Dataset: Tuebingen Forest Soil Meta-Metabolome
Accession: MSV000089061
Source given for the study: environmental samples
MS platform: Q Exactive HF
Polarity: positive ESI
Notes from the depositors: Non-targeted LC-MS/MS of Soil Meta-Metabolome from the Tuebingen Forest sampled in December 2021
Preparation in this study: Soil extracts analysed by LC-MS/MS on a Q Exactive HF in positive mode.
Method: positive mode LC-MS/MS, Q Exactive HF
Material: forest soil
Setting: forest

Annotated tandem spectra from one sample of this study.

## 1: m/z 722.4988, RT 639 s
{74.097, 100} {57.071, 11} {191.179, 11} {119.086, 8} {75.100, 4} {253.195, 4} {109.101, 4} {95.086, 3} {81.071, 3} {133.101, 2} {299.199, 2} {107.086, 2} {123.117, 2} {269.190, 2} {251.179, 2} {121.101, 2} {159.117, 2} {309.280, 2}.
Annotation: Unassigned.

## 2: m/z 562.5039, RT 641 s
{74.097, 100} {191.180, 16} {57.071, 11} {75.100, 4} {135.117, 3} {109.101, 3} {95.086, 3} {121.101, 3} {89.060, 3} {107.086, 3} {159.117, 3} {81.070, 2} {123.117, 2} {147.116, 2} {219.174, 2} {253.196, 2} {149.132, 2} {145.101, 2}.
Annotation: Unknown.

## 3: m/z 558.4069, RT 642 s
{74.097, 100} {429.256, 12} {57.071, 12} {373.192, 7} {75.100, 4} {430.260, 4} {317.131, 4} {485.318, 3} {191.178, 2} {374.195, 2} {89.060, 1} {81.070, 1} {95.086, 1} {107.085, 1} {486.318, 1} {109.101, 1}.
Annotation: Not annotated.

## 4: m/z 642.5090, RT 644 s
{74.097, 100} {191.179, 18} [C14H23+] {57.071, 12} [C4H9+] {89.060, 10} {301.215, 4} {133.086, 4} {95.086, 4} {75.100, 3} {109.101, 3} {299.198, 3} {135.117, 3} {81.070, 2} {192.182, 2} {271.205, 2} {121.101, 2} {217.195, 2} {253.194, 2} {145.101, 2}.
Annotation: Composition C40H68NO5+; not identified further. Confidence 0.97.

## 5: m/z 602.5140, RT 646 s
{74.097, 100} {57.071, 11} [C4H9+] {191.179, 11} [C14H23+] {216.852, 6} {95.086, 5} [C7H11+] {109.101, 5} [C8H13+] {81.070, 5} [C6H9+] {121.101, 4} {75.100, 4} {107.086, 3} {93.070, 3} {216.879, 3} {159.117, 3} {135.117, 3} {133.101, 3} {123.117, 2} {171.116, 2} {119.085, 2}.
Annotation: Composition C38H68NO4+; not identified further. Confidence 0.99.

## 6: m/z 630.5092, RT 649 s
{74.097, 100} {191.179, 11} [C14H23+] {57.071, 10} [C4H9+] {216.968, 6} {95.086, 4} [C7H11+] {75.100, 4} {109.101, 4} {81.070, 3} {133.101, 3} {121.101, 3} {107.086, 2} {135.117, 2} {89.060, 2} {149.132, 2} {119.086, 2} {271.205, 2} {171.116, 2} {303.326, 2}.
Annotation: Composition C39H68NO5+; not identified further. Confidence 0.99.

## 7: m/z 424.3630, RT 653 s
{89.060, 100} {74.097, 78} {133.086, 45} {57.070, 18} [C4H9+] {239.148, 16} {69.070, 16} [C5H9+] {71.086, 11} [C5H11+] {95.086, 9} [C7H11+] {81.070, 8} [C6H9+] {109.102, 8} [C8H13+] {300.288, 7} {343.066, 6} {353.288, 6} {90.063, 6} {195.121, 6} {62.061, 6} {83.086, 6} [C6H11+] {348.885, 5}.
Annotation: Composition C22H50NO6+; not identified further. Likely class: Organooxygen compounds. Confidence 0.98.

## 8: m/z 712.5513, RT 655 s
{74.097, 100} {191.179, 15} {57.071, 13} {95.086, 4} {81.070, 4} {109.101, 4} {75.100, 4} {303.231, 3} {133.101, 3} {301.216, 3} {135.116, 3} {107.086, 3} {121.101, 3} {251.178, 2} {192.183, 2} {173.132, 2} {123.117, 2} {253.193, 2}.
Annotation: Unassigned.

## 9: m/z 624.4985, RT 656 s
{74.097, 100} {191.179, 15} [C14H23+] {251.179, 11} [C19H23+] {57.071, 11} [C4H9+] {95.086, 11} [C7H11+] {311.200, 5} [C21H27O2+] {75.100, 5} {109.102, 3} {283.203, 3} {301.216, 3} {81.070, 3} {217.196, 2} {299.202, 2} {135.117, 2} {252.183, 2} {219.761, 2} {121.102, 2} {192.183, 2}.
Annotation: Composition C40H66NO4+; not identified further. Confidence 0.98.

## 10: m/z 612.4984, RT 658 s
{74.097, 100} {89.060, 32} {133.086, 14} {57.071, 12} [C4H9+] {289.216, 9} [C19H29O2+] {191.179, 9} [C14H23+] {271.204, 4} {95.086, 4} [C7H11+] {311.200, 4} {75.100, 3} {177.112, 3} {81.070, 3} {109.101, 3} {121.101, 3} {123.117, 3} {301.214, 3} {145.101, 3} {135.117, 2}.
Annotation: Composition C39H66NO4+; not identified further. Confidence 0.98.

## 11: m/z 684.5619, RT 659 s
{74.097, 100} {89.060, 38} {57.071, 22} [C4H9+] {133.086, 15} {71.086, 12} [C5H11+] {191.179, 12} [C14H23+] {85.102, 8} [C6H13+] {60.045, 5} {75.100, 5} {109.101, 5} [C8H13+] {97.101, 4} [C7H13+] {95.086, 4} {81.070, 4} {83.086, 4} {121.101, 3} {73.065, 3} {69.070, 3} {282.279, 3}.
Annotation: Composition C36H78NO10+; not identified further. Likely class: Organooxygen compounds. Confidence 0.99.

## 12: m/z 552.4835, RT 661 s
{89.060, 100} {74.097, 58} {133.086, 39} {57.071, 36} [C4H9+] {71.086, 32} [C5H11+] {85.102, 19} [C6H13+] {177.112, 8} {73.065, 7} [C4H9O+] {95.086, 6} [C7H11+] {83.086, 6} [C6H11+] {97.101, 6} [C7H13+] {69.070, 4} [C5H9+] {191.179, 4} {81.070, 4} {90.063, 3} {109.101, 3} {75.100, 3} {134.089, 3}.
Annotation: Composition C30H66NO7+; not identified further. Likely class: Organooxygen compounds. Confidence 0.95.

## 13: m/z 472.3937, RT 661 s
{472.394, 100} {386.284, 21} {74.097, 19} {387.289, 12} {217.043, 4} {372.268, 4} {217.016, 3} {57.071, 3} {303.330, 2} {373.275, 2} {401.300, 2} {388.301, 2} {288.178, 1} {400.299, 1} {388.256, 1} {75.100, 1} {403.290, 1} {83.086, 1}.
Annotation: Unassigned.

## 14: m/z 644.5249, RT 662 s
{74.097, 100} {191.180, 14} [C14H23+] {57.071, 11} [C4H9+] {89.060, 10} {319.228, 7} [C20H31O3+] {301.217, 6} [C20H29O2+] {273.220, 6} {133.086, 5} {75.100, 5} {81.071, 3} {95.086, 3} {109.102, 3} {147.117, 2} {203.179, 2} {121.101, 2} {133.101, 2} {173.133, 2} {107.086, 2}.
Annotation: Composition C40H70NO5+; not identified further. Confidence 0.96.

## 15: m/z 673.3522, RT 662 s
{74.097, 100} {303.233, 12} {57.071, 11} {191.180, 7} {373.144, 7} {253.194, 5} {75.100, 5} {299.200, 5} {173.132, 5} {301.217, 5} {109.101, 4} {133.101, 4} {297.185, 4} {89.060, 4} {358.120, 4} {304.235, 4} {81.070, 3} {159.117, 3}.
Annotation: Not annotated.

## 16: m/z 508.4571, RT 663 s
{74.097, 100} {89.060, 94} {57.071, 38} [C4H9+] {133.086, 34} {71.086, 30} [C5H11+] {85.102, 19} [C6H13+] {216.803, 19} {239.148, 6} [C10H23O6+] {83.086, 6} [C6H11+] {97.102, 6} [C7H13+] {177.112, 6} {69.070, 6} [C5H9+] {129.988, 5} {90.064, 5} {73.065, 4} [C4H9O+] {303.316, 3} {75.100, 3} {55.055, 2}.
Annotation: Composition C28H62NO6+; not identified further. Likely class: Organooxygen compounds. Confidence 0.97.

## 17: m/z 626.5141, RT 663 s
{74.097, 100} {301.216, 27} [C20H29O2+] {89.060, 17} {57.071, 14} [C4H9+] {191.179, 12} [C14H23+] {95.086, 12} [C7H11+] {133.101, 10} {133.086, 8} {109.102, 8} [C8H13+] {251.179, 8} [C19H23+] {173.132, 7} {303.231, 6} {123.117, 6} [C9H15+] {283.204, 6} {302.220, 5} {255.210, 4} [C19H27+] {75.100, 4} {285.221, 3}.
Annotation: Composition C40H68NO4+; not identified further. Confidence 0.96.

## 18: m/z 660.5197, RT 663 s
{74.097, 100} [C4H12N+] {191.179, 38} [C14H23+] {289.216, 20} [C19H29O2+] {57.070, 13} [C4H9+] {59.050, 13} [C3H7O+] {243.211, 12} [C18H27+] {317.211, 10} [C20H29O3+] {121.101, 10} {135.117, 8} {271.205, 8} [C19H27O+] {192.183, 7} {109.101, 6} [C8H13+] {95.086, 6} [C7H11+] {123.117, 6} [C9H15+] {217.195, 6} [C16H25+] {171.117, 5} {81.070, 4} [C6H9+] {107.086, 4} [C8H11+].
Annotation: Composition C40H70NO6+; not identified further. Another ion of the same compound would help confirm this. Confidence 0.92.

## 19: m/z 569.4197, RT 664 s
{89.060, 100} {243.211, 72} [C18H27+] {121.101, 69} {191.179, 56} [C14H23+] {133.086, 52} {289.216, 51} [C19H29O2+] {135.117, 47} {74.097, 39} {123.117, 39} [C9H15+] {317.211, 20} [C20H29O3+] {109.102, 20} [C8H13+] {107.086, 19} [C8H11+] {271.205, 19} {95.086, 15} [C7H11+] {569.419, 15} [C36H57O5+ precursor] {244.214, 15} {167.107, 14} [C10H15O2+] {159.117, 13}.
Annotation: C36H57O5+; most likely C36H56O5 as [M+H]+. No structure assigned. Confidence 0.98.

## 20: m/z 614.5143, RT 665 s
{74.097, 100} {89.060, 24} {57.071, 12} [C4H9+] {133.086, 11} {191.179, 10} [C14H23+] {271.205, 6} [C19H27O+] {315.228, 6} {485.316, 5} {218.024, 4} {75.100, 4} {289.216, 3} {109.102, 3} {95.086, 3} {429.253, 3} {147.080, 3} {81.070, 2} {177.112, 2} {486.319, 2}.
Annotation: Composition C39H68NO4+; not identified further. Confidence 0.99.

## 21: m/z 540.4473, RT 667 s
{89.060, 100} {74.097, 59} {133.086, 51} {429.254, 30} {485.318, 28} {373.194, 22} {57.071, 22} [C4H9+] {486.318, 11} {317.129, 10} {177.111, 9} {374.194, 8} {430.259, 6} {83.086, 6} [C6H11+] {95.086, 6} [C7H11+] {81.070, 6} [C6H9+] {191.179, 6} [C14H23+] {327.201, 5} [C14H31O8+] {303.319, 5}.
Annotation: Composition C28H62NO8+; not identified further. Likely class: Organooxygen compounds. Confidence 0.94.

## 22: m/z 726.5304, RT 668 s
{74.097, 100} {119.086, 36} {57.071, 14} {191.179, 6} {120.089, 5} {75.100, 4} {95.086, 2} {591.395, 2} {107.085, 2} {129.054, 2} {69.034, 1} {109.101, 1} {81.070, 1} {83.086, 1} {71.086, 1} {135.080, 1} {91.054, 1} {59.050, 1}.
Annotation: No annotation.

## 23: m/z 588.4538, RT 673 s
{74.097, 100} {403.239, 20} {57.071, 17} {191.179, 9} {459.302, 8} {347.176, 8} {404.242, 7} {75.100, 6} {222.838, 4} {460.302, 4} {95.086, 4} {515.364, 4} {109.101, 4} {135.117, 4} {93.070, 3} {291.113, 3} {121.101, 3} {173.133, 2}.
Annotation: Unassigned.

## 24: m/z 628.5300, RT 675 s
{74.097, 100} {89.060, 23} {191.179, 16} [C14H23+] {57.071, 13} [C4H9+] {133.086, 10} {285.221, 7} [C20H29O+] {271.205, 5} [C19H27O+] {95.086, 5} [C7H11+] {303.232, 5} [C20H31O2+] {75.100, 4} {243.210, 4} [C18H27+] {109.101, 3} {161.096, 3} {81.070, 3} {71.086, 2} {177.112, 2} {119.086, 2} {217.196, 2}.
Annotation: Composition C40H70NO4+; not identified further. Confidence 1.00.

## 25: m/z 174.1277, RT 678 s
{174.128, 100} [C12H16N+ precursor] {132.081, 22} [C9H10N+ (loss of C3H6)] {118.065, 7} [C8H8N+ (loss of C4H8)] {159.104, 7} [C11H13N+•] {145.088, 6} {73.029, 5} {102.091, 4} {148.097, 4} {133.084, 3} {158.097, 2} [C11H12N+ (loss of CH4)] {104.071, 2} {144.080, 2} [C10H10N+ (loss of C2H6)] {133.101, 2} {57.071, 2} [C4H9+] {105.070, 2} [C8H9+ (loss of C4H7N)] {119.085, 2} [C9H11+ (loss of C3H5N)] {106.066, 2} [C7H8N+ (loss of C5H8)] {84.080, 2} [C5H10N+ (loss of C7H6)].
Annotation: C12H16N+; most likely C12H15N as [M+H]+. No structure assigned. Confidence 0.94.
Candidates for C12H15N [M+H]+, with the chance of each: 43% 2,2,4-Trimethyl-1,2-dihydroquinoline, CC1=CC(C)(C)Nc2ccccc21; 3% CC1Cc2cccc3c2N1C(C)C3; 54% none of these

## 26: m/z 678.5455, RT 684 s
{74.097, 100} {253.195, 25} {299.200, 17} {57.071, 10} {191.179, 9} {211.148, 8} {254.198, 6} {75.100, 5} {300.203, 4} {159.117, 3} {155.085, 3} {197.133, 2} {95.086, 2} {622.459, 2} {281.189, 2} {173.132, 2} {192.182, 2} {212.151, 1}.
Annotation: Unassigned.

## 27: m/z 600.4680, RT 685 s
{89.060, 100} [C4H9O2+] {74.097, 84} {133.086, 48} {57.071, 21} [C4H9+] {191.179, 17} [C14H23+] {95.086, 14} [C7H11+] {177.112, 11} [C8H17O4+] {81.070, 10} [C6H9+] {147.117, 9} {109.101, 9} [C8H13+] {183.117, 9} [C14H15+] {145.101, 9} {107.086, 8} [C8H11+] {87.045, 8} [C4H7O2+] {121.101, 8} {119.085, 8} [C9H11+] {135.117, 7} {369.242, 6}.
Annotation: Composition C30H66NO10+; not identified further. Confidence 1.00.

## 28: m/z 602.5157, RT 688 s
{74.097, 100} {129.988, 17} {57.070, 14} [C4H9+] {191.179, 10} [C14H23+] {90.977, 10} {265.961, 8} {346.251, 8} {158.964, 6} {81.070, 6} [C6H9+] {95.086, 5} [C7H11+] {277.216, 5} [C18H29O2+] {226.951, 5} {197.975, 5} {121.102, 5} {93.070, 4} {71.086, 4} {123.117, 4} {89.060, 4}.
Annotation: Composition C38H68NO4+; not identified further. Confidence 0.99.

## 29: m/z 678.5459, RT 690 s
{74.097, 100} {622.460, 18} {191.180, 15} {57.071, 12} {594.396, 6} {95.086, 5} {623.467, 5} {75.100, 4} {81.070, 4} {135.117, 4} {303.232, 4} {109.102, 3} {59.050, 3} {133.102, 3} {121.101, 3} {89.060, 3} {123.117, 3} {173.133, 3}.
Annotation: Not annotated.
